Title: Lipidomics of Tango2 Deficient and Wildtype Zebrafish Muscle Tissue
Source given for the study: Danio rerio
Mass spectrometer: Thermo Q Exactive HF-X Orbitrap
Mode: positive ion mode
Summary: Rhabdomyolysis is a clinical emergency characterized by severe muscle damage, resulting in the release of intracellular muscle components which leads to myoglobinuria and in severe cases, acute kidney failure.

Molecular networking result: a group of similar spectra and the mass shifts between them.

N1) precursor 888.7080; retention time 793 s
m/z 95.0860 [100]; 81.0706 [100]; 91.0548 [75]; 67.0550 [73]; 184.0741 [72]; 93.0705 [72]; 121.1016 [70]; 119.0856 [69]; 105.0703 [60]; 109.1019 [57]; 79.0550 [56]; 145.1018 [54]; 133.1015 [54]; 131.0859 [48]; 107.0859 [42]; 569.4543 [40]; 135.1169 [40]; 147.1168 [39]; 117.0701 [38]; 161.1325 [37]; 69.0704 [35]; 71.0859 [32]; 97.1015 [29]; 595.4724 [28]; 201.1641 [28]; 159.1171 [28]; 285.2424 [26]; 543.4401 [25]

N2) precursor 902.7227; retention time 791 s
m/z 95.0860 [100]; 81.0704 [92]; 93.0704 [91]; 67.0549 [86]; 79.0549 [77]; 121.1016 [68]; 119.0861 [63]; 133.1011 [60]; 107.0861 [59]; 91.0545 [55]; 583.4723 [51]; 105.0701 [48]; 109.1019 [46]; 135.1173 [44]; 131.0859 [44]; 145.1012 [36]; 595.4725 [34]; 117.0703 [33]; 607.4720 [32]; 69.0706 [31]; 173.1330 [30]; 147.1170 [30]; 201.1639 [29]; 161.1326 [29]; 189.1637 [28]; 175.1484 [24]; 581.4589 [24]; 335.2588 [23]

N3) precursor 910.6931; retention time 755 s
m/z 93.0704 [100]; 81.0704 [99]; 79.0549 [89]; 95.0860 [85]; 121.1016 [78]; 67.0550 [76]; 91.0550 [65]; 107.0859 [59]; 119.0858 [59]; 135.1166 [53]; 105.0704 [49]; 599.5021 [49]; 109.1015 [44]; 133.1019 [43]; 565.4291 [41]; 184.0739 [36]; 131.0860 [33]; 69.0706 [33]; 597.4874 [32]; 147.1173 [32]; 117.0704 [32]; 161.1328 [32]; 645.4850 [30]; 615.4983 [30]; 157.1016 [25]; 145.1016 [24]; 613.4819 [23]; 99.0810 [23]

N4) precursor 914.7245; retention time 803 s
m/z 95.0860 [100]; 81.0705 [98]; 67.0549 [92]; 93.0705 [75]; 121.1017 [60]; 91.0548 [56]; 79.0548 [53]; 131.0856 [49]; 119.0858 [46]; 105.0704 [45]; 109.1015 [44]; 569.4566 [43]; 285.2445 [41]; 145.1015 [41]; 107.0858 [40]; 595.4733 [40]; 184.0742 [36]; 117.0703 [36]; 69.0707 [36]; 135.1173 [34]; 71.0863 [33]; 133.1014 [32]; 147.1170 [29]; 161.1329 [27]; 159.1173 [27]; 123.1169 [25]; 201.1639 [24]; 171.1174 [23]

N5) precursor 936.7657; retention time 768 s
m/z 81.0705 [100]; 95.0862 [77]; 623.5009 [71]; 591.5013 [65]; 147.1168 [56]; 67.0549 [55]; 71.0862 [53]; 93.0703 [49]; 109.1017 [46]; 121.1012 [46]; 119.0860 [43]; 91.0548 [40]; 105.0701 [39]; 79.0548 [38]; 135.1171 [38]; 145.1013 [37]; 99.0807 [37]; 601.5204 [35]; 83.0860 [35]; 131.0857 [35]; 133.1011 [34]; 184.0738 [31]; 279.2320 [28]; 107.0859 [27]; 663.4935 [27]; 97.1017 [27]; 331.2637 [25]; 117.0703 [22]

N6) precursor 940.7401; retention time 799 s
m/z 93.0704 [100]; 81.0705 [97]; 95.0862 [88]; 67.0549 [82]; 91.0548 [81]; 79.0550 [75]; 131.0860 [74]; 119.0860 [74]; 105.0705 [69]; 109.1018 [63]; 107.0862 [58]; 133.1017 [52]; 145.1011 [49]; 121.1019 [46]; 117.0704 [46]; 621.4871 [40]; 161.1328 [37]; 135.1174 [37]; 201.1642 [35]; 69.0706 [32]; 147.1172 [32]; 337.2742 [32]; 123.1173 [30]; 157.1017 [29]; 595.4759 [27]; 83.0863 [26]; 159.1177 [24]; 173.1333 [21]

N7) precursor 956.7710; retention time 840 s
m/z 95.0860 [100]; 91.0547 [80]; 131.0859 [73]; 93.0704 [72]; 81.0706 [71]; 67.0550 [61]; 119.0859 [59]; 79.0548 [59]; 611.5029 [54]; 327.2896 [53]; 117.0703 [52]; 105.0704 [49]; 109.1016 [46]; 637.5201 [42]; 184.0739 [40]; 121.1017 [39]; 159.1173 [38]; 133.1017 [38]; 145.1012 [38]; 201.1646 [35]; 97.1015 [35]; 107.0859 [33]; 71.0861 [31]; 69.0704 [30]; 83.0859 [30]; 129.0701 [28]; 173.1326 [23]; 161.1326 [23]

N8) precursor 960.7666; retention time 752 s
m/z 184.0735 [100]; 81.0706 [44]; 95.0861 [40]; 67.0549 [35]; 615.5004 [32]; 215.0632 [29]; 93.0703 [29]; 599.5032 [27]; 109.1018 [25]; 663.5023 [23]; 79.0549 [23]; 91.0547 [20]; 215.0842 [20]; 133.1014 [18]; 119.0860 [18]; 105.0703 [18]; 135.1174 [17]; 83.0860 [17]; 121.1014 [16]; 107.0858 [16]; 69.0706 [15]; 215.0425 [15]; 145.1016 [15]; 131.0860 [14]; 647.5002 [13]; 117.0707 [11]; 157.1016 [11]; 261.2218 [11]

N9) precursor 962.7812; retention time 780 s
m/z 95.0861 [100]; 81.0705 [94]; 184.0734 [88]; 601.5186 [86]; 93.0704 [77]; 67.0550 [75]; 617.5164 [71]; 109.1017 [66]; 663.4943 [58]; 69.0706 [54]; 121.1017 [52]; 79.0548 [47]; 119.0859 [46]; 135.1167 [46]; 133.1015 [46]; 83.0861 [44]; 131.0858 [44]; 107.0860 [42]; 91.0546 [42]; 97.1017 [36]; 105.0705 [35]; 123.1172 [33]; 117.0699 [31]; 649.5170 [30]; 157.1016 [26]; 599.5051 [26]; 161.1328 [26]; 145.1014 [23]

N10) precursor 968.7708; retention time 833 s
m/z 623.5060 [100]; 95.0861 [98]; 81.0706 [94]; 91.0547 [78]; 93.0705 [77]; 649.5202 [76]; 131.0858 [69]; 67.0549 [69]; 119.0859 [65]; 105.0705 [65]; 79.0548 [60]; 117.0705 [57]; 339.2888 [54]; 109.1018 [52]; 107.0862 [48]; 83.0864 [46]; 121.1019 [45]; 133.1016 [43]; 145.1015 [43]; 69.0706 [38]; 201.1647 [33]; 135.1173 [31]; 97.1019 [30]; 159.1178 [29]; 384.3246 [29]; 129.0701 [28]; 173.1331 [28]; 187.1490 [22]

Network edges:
N1 to N6: +52.0320, +C4H4
N6 to N10: +28.0307, +C2H4
N2 to N6: +38.0174, +C3H2
N1 to N4: +26.0165, +C2H2
N3 to N4: +4.0314, +H4
N4 to N7: +42.0465, +C3H6
N4 to N9: +48.0567, +C2H8O
N4 to N5: +22.0413, +H6O
N3 to N8: +50.0735, +C2H10O

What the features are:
N6: Ion formula probably C61H98NO6+.
N1: Formula only (level 4): C57H90O6, [M+NH4]+.
N10: Likely formula C63H98O6 ([M+NH4]+, ion C63H102NO6+).
N2: Lipid: TG 55:10 (C58H92O6, [M+NH4]+). Sum composition; the individual chains are not resolved.
N4: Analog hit: TG 58:12 | [M+NH4]+ | delta -26.0157 | -C2H2. So [M+NH4]+ of C59H92O6. Reads as C2H2 fewer. The formula is firmer than the structure.
N3: Best formula C59H88O6 as [M+NH4]+; not identified further.
N7: Main product ions: 131.0859 C10H11+, 95.0860 C7H11+, 91.0547 C7H7+. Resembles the [M+NH4]+ spectrum of TG 58:12 (m/z 940.7389); the precursor differs by +CH4. That gives C62H98O6 ([M+NH4]+). Treat the relationship as a lead only.
N9: Main product ions: 95.0861 C7H11+, 93.0704 C7H9+, 81.0705 C6H9+. Best formula C61H100O7 as [M+NH4]+; not identified further.
N5: Formula C59H98O7 ([M+NH4]+), rings plus double bonds: 11. No structure assigned.
N8: C61H102NO7+ fits the precursor and fragments; [M+NH4]+ of C61H98O7. Structure not assigned.
